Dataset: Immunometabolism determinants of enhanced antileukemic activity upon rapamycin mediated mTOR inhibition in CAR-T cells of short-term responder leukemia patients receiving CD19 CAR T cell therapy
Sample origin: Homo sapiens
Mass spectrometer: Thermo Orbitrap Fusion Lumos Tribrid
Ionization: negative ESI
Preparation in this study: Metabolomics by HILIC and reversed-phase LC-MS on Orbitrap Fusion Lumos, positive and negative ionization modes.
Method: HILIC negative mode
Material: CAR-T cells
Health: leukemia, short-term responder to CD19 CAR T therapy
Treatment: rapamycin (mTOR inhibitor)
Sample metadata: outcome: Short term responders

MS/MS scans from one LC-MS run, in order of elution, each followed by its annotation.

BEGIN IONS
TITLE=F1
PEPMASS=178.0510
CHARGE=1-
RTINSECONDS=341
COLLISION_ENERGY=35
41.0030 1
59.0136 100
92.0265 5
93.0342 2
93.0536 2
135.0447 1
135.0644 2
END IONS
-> Likely formula C9H9NO3 ([M-H]-, ion C9H8NO3-). Confidence 0.99.
Structure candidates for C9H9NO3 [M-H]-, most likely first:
4-Acetamidobenzoic acid, CC(=O)Nc1ccc(C(=O)O)cc1: 17%
phenylcarbamoyl acetate, CC(=O)OC(=O)Nc1ccccc1: 8%
none of these: 75%

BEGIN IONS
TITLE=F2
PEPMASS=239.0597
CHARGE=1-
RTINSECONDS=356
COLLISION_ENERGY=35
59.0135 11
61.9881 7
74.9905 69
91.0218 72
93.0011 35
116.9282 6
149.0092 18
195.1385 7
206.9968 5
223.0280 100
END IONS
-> Fragments: 223.0280 C7H11O6S-, 93.0011 C2H5O2S-, 91.0218 C3H7OS-, 74.9905 C2H3OS-. Formula C8H16O6S ([M-H]-), rings plus double bonds: 1. No structure assigned.

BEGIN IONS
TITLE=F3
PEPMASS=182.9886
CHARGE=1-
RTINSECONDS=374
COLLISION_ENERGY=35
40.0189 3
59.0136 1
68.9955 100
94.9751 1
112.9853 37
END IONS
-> Unknown.
